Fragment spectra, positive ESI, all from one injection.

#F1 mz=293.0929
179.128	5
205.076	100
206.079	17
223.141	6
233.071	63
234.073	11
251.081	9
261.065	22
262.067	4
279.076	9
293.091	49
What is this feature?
Likely formula C17H12N2O3 ([M+H]+, ion C17H13N2O3+). It comes off at 9.5 min.
Peak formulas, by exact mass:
- 293.091: C17H13N2O3+ precursor
- 279.076: C16H11N2O3+ (CH2 lost)
- 261.065: C16H9N2O2+ (CH4O lost)
- 251.081: C15H11N2O2+ (C2H2O lost)
- 233.071: C15H9N2O+ (C2H4O2 lost)
- 205.076: C14H9N2+ (C3H4O3 lost)
Ranked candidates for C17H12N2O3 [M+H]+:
- Phaitanthrin e, COC(=O)c1c2ccccc2n2c(=O)c3ccccc3[nH]c12 8%
- COC(=O)c1cc(O)c2nccc3c2c1Nc1ccccc1-3 (in silico) 7%
- COC(=O)c1cccc2c1[nH]c1c(=O)c3ccccc3[nH]c12 6%
- methyl 1-(furan-3-yl)-9H-pyrido[3,4-b]indole-3-carboxylate, COC(=O)c1cc2c([nH]c3ccccc32)c(-c2ccoc2)n1 4%
- none of these 75%

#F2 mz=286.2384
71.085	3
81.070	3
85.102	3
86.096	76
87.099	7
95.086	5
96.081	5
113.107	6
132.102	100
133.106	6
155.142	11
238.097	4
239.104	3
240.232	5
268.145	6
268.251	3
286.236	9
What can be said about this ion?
Composition C16H32NO3+; not identified further. Class: Carboxylic acids and derivatives. It comes off at 11.2 min.
Peak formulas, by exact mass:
- 286.236: C16H32NO3+ precursor
- 240.232: C15H30NO+ (CH2O2 lost)
- 155.142: C10H19O+ (C6H13NO2 lost)
- 132.102: C6H14NO2+ (C10H18O lost)
- 96.081: C6H10N+ (C10H22O3 lost)
- 95.086: C7H11+ (C9H21NO3 lost)
- 86.096: C5H12N+

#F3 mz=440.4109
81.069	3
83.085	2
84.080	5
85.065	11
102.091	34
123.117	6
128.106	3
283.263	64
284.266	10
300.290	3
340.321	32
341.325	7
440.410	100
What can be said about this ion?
Likely formula C27H53NO3 ([M+H]+, ion C27H54NO3+). Class: Fatty Acyls. It comes off at 13.5 min.
Peak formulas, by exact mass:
- 440.410: C27H54NO3+ precursor
- 340.321: C21H42NO2+ (C6H12O lost)
- 300.290: C18H38NO2+ (C9H16O lost)
- 283.263: C18H35O2+ (C9H19NO lost)
- 128.106: C7H14NO+
- 123.117: C9H15+
- 102.091: C5H12NO+
- 85.065: C5H9O+
- 84.080: C5H10N+
- 81.069: C6H9+
Ranked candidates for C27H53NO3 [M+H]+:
- CCCCCCCCCCCCCCCC(=O)OCCN1C(C)(C)CC(O)CC1(C)C (in silico) 20%
- none of these 80%

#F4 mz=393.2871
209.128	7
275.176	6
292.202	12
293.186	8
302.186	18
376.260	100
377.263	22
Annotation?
Composition C21H37N4O3+; not identified further. Class: Benzene and substituted derivatives. It comes off at 9.5 min.
Peak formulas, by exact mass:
- 376.260: C21H34N3O3+ (NH3 lost)
- 302.186: C19H26O3+•
- 293.186: C16H25N2O3+ (C5H12N2 lost)
- 292.202: C16H26N3O2+ (C5H11NO lost)
- 275.176: C16H23N2O2+ (C5H14N2O lost)
- 209.128: C11H17N2O2+ (C10H20N2O lost)

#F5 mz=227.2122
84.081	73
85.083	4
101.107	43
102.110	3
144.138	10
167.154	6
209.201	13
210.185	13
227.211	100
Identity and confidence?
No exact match. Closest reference: a known compound, CCCCCCCC(=O)NCCCCCN ([M+H]+ 229.2274), shifted by -2.0157 (-H2). So [M+H]+ of C13H26N2O. Probably two fewer hydrogens (one more ring or double bond); the site is not known. The formula is firmer than the structure. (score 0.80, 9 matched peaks). It comes off at 9.1 min.
Peak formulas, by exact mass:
- 227.211: C13H27N2O+ precursor
- 210.185: C13H24NO+ (NH3 lost)
- 144.138: C8H18NO+ (C5H9N lost)
- 101.107: C5H13N2+ (C8H14O lost)
- 84.081: C5H10N+ (C8H17NO lost)

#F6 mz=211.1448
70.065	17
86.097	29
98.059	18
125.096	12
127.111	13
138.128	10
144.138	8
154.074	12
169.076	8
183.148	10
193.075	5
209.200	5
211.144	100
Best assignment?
C11H18N2O2, [M+H]+: Cyclo(proline-leucine) or an isomer (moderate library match). C1(CC(C)C)NC(=O)C2CCCN2C1=O. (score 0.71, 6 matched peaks). It comes off at 9.0 min.
Peak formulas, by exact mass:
- 211.144: C11H19N2O2+ precursor
- 183.148: C10H19N2O+ (CO lost)
- 154.074: C7H10N2O2+•
- 138.128: C9H16N+ (C2H3NO2 lost)
- 98.059: C5H8NO+ (C6H11NO lost)
- 86.097: C5H12N+ (C6H7NO2 lost)
- 70.065: C4H8N+ (C7H11NO2 lost)

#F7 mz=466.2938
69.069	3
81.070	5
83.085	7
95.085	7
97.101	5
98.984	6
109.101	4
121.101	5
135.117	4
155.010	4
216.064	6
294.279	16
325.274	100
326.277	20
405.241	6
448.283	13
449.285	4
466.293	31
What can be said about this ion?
[M+H]+ of LPE 17:1, C22H44NO7P (rule-based lipid annotation). It comes off at 11.4 min.
Peak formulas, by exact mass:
- 466.293: C22H45NO7P+ precursor
- 448.283: C22H43NO6P+ (H2O lost)
- 325.274: C20H37O3+ (C2H8NO4P lost)
- 294.279: C19H36NO+ (C3H9O6P lost)
- 216.064: C5H15NO6P+
- 155.010: C3H8O5P+
- 121.101: C9H13+
- 98.984: H4O4P+
- 97.101: C7H13+
- 95.085: C7H11+
- 83.085: C6H11+
- 81.070: C6H9+

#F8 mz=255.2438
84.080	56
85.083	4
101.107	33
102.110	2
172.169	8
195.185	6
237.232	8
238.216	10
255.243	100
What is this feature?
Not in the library, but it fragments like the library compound (CCCCCCCCCC(=O)NCCCCCN) offset by -2.0157 = -H2. So [M+H]+ of C15H30N2O. Likely change: two fewer hydrogens (one more ring or double bond). The formula is firmer than the structure. It comes off at 11.1 min.
Peak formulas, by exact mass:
- 255.243: C15H31N2O+ precursor
- 238.216: C15H28NO+ (NH3 lost)
- 172.169: C10H22NO+ (C5H9N lost)
- 101.107: C5H13N2+ (C10H18O lost)
- 84.080: C5H10N+ (C10H21NO lost)

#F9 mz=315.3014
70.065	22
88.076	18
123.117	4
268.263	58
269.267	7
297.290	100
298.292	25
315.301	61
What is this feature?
Likely formula C18H38N2O2 ([M+H]+, ion C18H39N2O2+). It comes off at 10.1 min.
Peak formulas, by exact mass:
- 315.301: C18H39N2O2+ precursor
- 297.290: C18H37N2O+ (H2O lost)
- 268.263: C17H34NO+ (CH5NO lost)
- 88.076: C4H10NO+
- 70.065: C4H8N+

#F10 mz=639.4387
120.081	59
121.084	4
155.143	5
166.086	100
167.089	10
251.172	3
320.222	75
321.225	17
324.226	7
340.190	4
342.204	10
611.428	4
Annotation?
Composition C38H59N2O6+; not identified further. It comes off at 11.3 min.
Peak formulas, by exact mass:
- 342.204: C21H28NO3+
- 320.222: C19H30NO3+
- 166.086: C9H12NO2+
- 155.143: C10H19O+
- 120.081: C8H10N+

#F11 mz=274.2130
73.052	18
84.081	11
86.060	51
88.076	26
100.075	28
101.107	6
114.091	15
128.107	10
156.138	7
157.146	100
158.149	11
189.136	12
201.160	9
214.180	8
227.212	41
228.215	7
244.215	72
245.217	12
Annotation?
Neutral formula C13H27N3O3 ([M+H]+); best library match Fragin, SMILES C(CNC(=O)CCCCCCC)(C(C)C)[N+]([O-])=NO. Compound class: Organic nitrogen compounds / Organonitrogen compounds. It comes off at 9.1 min.
Peak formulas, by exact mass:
- 214.180: C12H24NO2+ (CH4N2O lost)
- 201.160: C10H21N2O2+ (C3H7NO lost)
- 156.138: C9H18NO+ (piece *CNC(=O)CCCCCCC)
- 128.107: C7H14NO+ (C6H14N2O2 lost)
- 114.091: C6H12NO+ (C7H16N2O2 lost)
- 101.107: C5H13N2+ (C8H15NO3 lost)
- 100.075: C5H10NO+ (C8H18N2O2 lost)
- 88.076: C4H10NO+ (C9H18N2O2 lost)
- 86.060: C4H8NO+ (C9H20N2O2 lost)
- 84.081: C5H10N+ (C8H18N2O3 lost)

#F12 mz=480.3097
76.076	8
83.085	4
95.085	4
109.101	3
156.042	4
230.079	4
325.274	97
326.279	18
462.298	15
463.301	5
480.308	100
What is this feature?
Likely formula C23H46NO7P ([M+H]+, ion C23H47NO7P+). Class: Glycerophospholipids. It comes off at 11.5 min.
Peak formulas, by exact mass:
- 480.308: C23H47NO7P+ precursor
- 462.298: C23H45NO6P+ (H2O lost)
- 325.274: C20H37O3+ (C3H10NO4P lost)
- 156.042: C3H11NO4P+
- 76.076: C3H10NO+
Ranked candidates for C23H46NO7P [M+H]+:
- CCCCCCCC=CCCCCCCCC(=O)OCC(O)COP(=O)(O)OCCNC (in silico) 15%
- CCCCCCC1CC1CCCCCCCC(=O)OCC(O)COP(=O)(O)OCCNC (in silico) 4%
- none of these 81%

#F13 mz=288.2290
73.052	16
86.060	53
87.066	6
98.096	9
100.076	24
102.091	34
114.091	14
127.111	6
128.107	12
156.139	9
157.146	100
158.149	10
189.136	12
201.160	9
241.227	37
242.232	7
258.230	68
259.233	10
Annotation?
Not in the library, but it fragments like Fragin (CCCCCCCC(=O)NCC(C(C)C)[N+]([O-])=NO) offset by +14.0157 = +CH2. Formula C14H29N3O3, [M+H]+. Reads as one more CH2 (methylated form or homolog). It comes off at 10.1 min.
Peak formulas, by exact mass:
- 201.160: C10H21N2O2+ (C4H9NO lost)
- 156.139: C9H18NO+ (C5H12N2O2 lost)
- 128.107: C7H14NO+ (C7H16N2O2 lost)
- 127.111: C8H15O+ (C6H15N3O2 lost)
- 114.091: C6H12NO+ (C8H18N2O2 lost)
- 102.091: C5H12NO+ (C9H18N2O2 lost)
- 100.076: C5H10NO+ (C9H20N2O2 lost)
- 98.096: C6H12N+ (C8H18N2O3 lost)
- 86.060: C4H8NO+

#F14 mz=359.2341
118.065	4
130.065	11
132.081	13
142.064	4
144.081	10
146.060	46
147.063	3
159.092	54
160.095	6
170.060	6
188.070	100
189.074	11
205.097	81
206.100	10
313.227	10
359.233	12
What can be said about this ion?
[M+H]+, C21H30N2O3, CCCCCCCCCC(=O)NC(Cc1c[nH]c2ccccc12)C(=O)O, C10:0 N-Acyl Tryptophan [level 2]. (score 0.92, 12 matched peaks). It comes off at 11.0 min.
Peak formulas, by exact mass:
- 359.233: C21H31N2O3+ precursor
- 313.227: C20H29N2O+ (CH2O2 lost)
- 205.097: C11H13N2O2+ (piece *NC(Cc1c[nH]c2ccccc12)C(=O)O)
- 188.070: C11H10NO2+ (piece *C(Cc1c[nH]c2ccccc12)C(=O)O)
- 170.060: C11H8NO+ (C10H23NO2 lost)
- 159.092: C10H11N2+ tryptophan immonium
- 146.060: C9H8NO+
- 144.081: C10H10N+
- 132.081: C9H10N+ (piece *Cc1c[nH]c2ccccc12)
- 130.065: C9H8N+ indolylmethyl (quinolinium)
- 118.065: C8H8N+ (piece *c1c[nH]c2ccccc12)

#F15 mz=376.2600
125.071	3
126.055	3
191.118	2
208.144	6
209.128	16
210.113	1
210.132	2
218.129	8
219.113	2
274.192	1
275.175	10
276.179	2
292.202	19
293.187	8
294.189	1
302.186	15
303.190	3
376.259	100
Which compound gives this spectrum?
Composition C21H34N3O3+; not identified further. Class: Benzene and substituted derivatives. It comes off at 9.4 min.
Peak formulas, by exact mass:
- 376.259: C21H34N3O3+ precursor
- 302.186: C17H24N3O2+ (C4H10O lost)
- 293.187: C19H23N3+•
- 292.202: C16H26N3O2+ (C5H8O lost)
- 275.175: C16H23N2O2+ (C5H11NO lost)
- 274.192: C16H24N3O+ (C5H10O2 lost)
- 219.113: C12H15N2O2+ (C9H19NO lost)
- 218.129: C12H16N3O+ (C9H18O2 lost)
- 210.113: C11H16NO3+ (C10H18N2 lost)
- 209.128: C11H17N2O2+ (C10H17NO lost)
- 208.144: C11H18N3O+ (C10H16O2 lost)
- 191.118: C11H15N2O+ (C10H19NO2 lost)
- 126.055: C6H8NO2+
- 125.071: C6H9N2O+

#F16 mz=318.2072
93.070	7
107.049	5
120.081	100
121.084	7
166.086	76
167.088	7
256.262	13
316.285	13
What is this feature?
Composition C19H28NO3+; not identified further. It comes off at 10.5 min.
Peak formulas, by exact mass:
- 166.086: C9H12NO2+ (C10H16O lost)
- 120.081: C8H10N+ (C11H18O3 lost)
- 107.049: C7H7O+
- 93.070: C7H9+

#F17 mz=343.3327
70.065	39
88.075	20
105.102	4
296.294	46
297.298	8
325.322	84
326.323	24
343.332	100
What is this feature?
Likely formula C20H42N2O2 ([M+H]+, ion C20H43N2O2+). It comes off at 11.4 min.
Peak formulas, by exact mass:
- 343.332: C20H43N2O2+ precursor
- 325.322: C20H41N2O+ (H2O lost)
- 296.294: C19H38NO+ (CH5NO lost)
- 105.102: C4H13N2O+
- 88.075: C4H10NO+
- 70.065: C4H8N+

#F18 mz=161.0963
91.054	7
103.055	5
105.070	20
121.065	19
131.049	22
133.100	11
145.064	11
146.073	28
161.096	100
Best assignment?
Composition C11H13O+; not identified further. It comes off at 12.0 min.
Peak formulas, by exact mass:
- 161.096: C11H13O+ precursor
- 146.073: C10H10O+•
- 145.064: C10H9O+ (CH4 lost)
- 133.100: C10H13+ (CO lost)
- 131.049: C9H7O+ (C2H6 lost)
- 121.065: C8H9O+ (C3H4 lost)
- 105.070: C8H9+ (C3H4O lost)
- 103.055: C8H7+ (C3H6O lost)
- 91.054: C7H7+ (C4H6O lost)
Ranked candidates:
- 2,8-dimethyl-3,4-dihydro-2H-chromen-4-ol, Cc1cccc2c1OC(C)CC2O as [M+H-H2O]+ 4%
- 2,6-dimethyl-2H-chromene, Cc1ccc2c(c1)C=CC(C)O2 as [M+H]+ 3%
- 2,7-dimethyl-2H-chromene, Cc1ccc2c(c1)OC(C)C=C2 as [M+H]+ 3%
- Cc1ccc2c(c1)C(O)C(C)CO2 as [M+H-H2O]+ (in silico) 3%
- none of these 87%

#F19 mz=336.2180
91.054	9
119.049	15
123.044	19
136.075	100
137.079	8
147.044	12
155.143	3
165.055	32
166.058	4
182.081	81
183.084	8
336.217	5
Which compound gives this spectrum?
Neutral formula C19H29NO4 ([M+H]+); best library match C10:0 N-Acyl Tyrosine, SMILES c1cc(O)ccc1CC(NC(=O)CCCCCCCCC)C(=O)O. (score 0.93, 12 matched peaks). It comes off at 9.7 min.
Peak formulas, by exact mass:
- 336.217: C19H30NO4+ precursor
- 182.081: C9H12NO3+ (piece *NC(Cc1ccc(O)cc1)C(=O)O)
- 165.055: C9H9O3+ (piece *C(Cc1ccc(O)cc1)C(=O)O)
- 155.143: C10H19O+ (piece *C(=O)CCCCCCCCC)
- 147.044: C9H7O2+ (C10H23NO2 lost)
- 136.075: C8H10NO+ tyrosine immonium
- 123.044: C7H7O2+
- 119.049: C8H7O+
- 91.054: C7H7+ benzyl/tropylium

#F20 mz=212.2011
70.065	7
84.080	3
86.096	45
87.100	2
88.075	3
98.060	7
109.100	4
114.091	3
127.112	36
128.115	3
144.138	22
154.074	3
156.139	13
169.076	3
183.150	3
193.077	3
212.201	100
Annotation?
Composition C13H26NO+; not identified further. It comes off at 9.3 min.
Peak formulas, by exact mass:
- 212.201: C13H26NO+ precursor
- 156.139: C9H18NO+ (C4H8 lost)
- 144.138: C8H18NO+ (C5H8 lost)
- 127.112: C8H15O+ (C5H11N lost)
- 114.091: C6H12NO+ (C7H14 lost)
- 109.100: C8H13+ (C5H13NO lost)
- 98.060: C5H8NO+ (C8H18 lost)
- 88.075: C4H10NO+ (C9H16 lost)
- 86.096: C5H12N+ (C8H14O lost)
- 84.080: C5H10N+ (C8H16O lost)
- 70.065: C4H8N+ (C9H18O lost)

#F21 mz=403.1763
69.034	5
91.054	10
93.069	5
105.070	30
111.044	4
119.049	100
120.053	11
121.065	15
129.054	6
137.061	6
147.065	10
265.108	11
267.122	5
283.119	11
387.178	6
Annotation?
Likely formula C22H26O7 ([M+H]+, ion C22H27O7+). Class: Benzene and substituted derivatives. It comes off at 9.2 min.
Peak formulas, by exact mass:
- 267.122: C14H19O5+ (C8H8O2 lost)
- 265.108: C14H17O5+ (C8H10O2 lost)
- 147.065: C6H11O4+
- 129.054: C6H9O3+
- 121.065: C8H9O+
- 119.049: C8H7O+
- 111.044: C6H7O2+
- 105.070: C8H9+
- 93.069: C7H9+
- 91.054: C7H7+
- 69.034: C4H5O+
Ranked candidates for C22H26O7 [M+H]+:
- Cc1ccc(C2OC3COC(c4ccc(CO)cc4)OC3C(C(O)CO)O2)cc1 (in silico) 6%
- Cc1ccc(C2OCC3OC(c4ccc(CO)cc4)OC(C(O)CO)C3O2)cc1 (in silico) 4%
- Cc1ccc(C(=O)OCC(O)C(O)C(O)C2COC(c3ccc(C)cc3)O2)cc1 (in silico) 4%
- none of these 86%

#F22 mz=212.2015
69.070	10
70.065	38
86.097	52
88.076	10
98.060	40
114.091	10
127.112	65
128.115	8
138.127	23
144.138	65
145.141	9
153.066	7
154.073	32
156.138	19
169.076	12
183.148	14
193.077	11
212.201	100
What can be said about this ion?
Composition C13H26NO+; not identified further. It comes off at 10.4 min.
Peak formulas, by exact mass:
- 212.201: C13H26NO+ precursor
- 156.138: C9H18NO+ (C4H8 lost)
- 144.138: C8H18NO+ (C5H8 lost)
- 138.127: C9H16N+ (C4H10O lost)
- 127.112: C8H15O+ (C5H11N lost)
- 114.091: C6H12NO+ (C7H14 lost)
- 98.060: C5H8NO+ (C8H18 lost)
- 88.076: C4H10NO+ (C9H16 lost)
- 86.097: C5H12N+ (C8H14O lost)
- 70.065: C4H8N+ (C9H18O lost)
- 69.070: C5H9+ (C8H17NO lost)

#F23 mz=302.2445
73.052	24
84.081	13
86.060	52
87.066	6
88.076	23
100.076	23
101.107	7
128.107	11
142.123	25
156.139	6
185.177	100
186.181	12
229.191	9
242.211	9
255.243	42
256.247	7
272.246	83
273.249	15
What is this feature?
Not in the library, but it fragments like Fragin (CCCCCCCC(=O)NCC(C(C)C)[N+]([O-])=NO) offset by +28.0313 = +C2H4. Likely C15H31N3O3, observed as [M+H]+. Most simply C2H4 more (chain two carbons longer, or two methyls), position undetermined. It comes off at 11.1 min.
Peak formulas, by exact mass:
- 242.211: C14H28NO2+ (CH4N2O lost)
- 229.191: C12H25N2O2+ (C3H7NO lost)
- 156.139: C9H18NO+ (C6H14N2O2 lost)
- 142.123: C8H16NO+ (C7H16N2O2 lost)
- 128.107: C7H14NO+ (C8H18N2O2 lost)
- 101.107: C5H13N2+
- 100.076: C5H10NO+
- 88.076: C4H10NO+
- 86.060: C4H8NO+
- 84.081: C5H10N+

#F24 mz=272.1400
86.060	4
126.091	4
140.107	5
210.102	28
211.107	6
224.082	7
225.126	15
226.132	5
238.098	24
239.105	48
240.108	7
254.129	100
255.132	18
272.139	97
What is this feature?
Likely formula C15H17N3O2 ([M+H]+, ion C15H18N3O2+). It comes off at 10.3 min.
Peak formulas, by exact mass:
- 272.139: C15H18N3O2+ precursor
- 254.129: C15H16N3O+ (H2O lost)
- 239.105: C14H13N3O+•
- 238.098: C14H12N3O+ (CH6O lost)
- 225.126: C14H15N3+•
- 224.082: C13H10N3O+ (C2H8O lost)
- 210.102: C13H12N3+ (C2H6O2 lost)
- 140.107: C8H14NO+ (C7H4N2O lost)
- 126.091: C7H12NO+ (C8H6N2O lost)
- 86.060: C4H8NO+ (C11H10N2O lost)

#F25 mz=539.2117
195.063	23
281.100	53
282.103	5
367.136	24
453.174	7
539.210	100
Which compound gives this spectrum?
Composition C24H36NaO12+; not identified further. It comes off at 10.4 min.
Peak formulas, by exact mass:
- 539.210: C24H36NaO12+ precursor
- 367.136: C16H24NaO8+ (C8H12O4 lost)
- 281.100: C12H18NaO6+
- 195.063: C8H12NaO4+

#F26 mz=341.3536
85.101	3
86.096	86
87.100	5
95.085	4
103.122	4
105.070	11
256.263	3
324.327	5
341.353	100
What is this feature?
Likely formula C21H44N2O ([M+H]+, ion C21H45N2O+). Class: Fatty Acyls. It comes off at 12.0 min.
Peak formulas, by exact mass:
- 341.353: C21H45N2O+ precursor
- 324.327: C21H42NO+ (NH3 lost)
- 105.070: C8H9+
- 103.122: C5H15N2+
- 95.085: C7H11+
- 86.096: C5H12N+
Ranked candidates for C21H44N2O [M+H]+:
- N-(5-aminopentyl)hexadecanamide, CCCCCCCCCCCCCCCC(=O)NCCCCCN (in silico) 11%
- none of these 89%

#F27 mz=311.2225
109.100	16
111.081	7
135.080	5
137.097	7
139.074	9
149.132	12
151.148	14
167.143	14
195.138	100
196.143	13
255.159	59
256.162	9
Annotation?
Likely formula C18H30O4 ([M+H]+, ion C18H31O4+). It comes off at 12.5 min.
Peak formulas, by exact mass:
- 255.159: C14H23O4+ (C4H8 lost)
- 195.138: C12H19O2+ (C6H12O2 lost)
- 167.143: C11H19O+ (C7H12O3 lost)
- 151.148: C11H19+ (C7H12O4 lost)
- 149.132: C11H17+ (C7H14O4 lost)
- 139.074: C8H11O2+ (C10H20O2 lost)
- 137.097: C9H13O+ (C9H18O3 lost)
- 135.080: C9H11O+ (C9H20O3 lost)
- 111.081: C7H11O+
- 109.100: C8H13+

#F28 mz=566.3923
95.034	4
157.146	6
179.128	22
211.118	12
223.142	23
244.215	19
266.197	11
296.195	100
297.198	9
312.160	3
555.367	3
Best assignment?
Unassigned. It comes off at 9.2 min.

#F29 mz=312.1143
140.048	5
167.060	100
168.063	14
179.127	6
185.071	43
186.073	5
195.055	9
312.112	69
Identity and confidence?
Likely formula C20H13N3O ([M+H]+, ion C20H14N3O+). It comes off at 9.9 min.
Peak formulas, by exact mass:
- 312.112: C20H14N3O+ precursor
- 195.055: C12H7N2O+ (C8H7N lost)
- 185.071: C11H9N2O+ (C9H5N lost)
- 167.060: C11H7N2+ (C9H7NO lost)
Ranked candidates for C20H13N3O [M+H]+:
- (1H-Indol-3-yl)(9H-pyrido[3,4-b]indol-1-yl)methanone, O=C(c1c[nH]c2ccccc12)c1nccc2c1[nH]c1ccccc12 50%
- Marinoquinoline F, O=C(c1c[nH]c2ccccc12)c1nc2ccccc2c2cc[nH]c12 12%
- none of these 38%

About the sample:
Organism or sample type: Burkholderia
MS platform: impact
Strain: Burkholderia cenocepacia K56-2
Extract: ethyl acetate
Genotype: wild type
Medium: LB
Study: Burkholderia trimethoprim LB
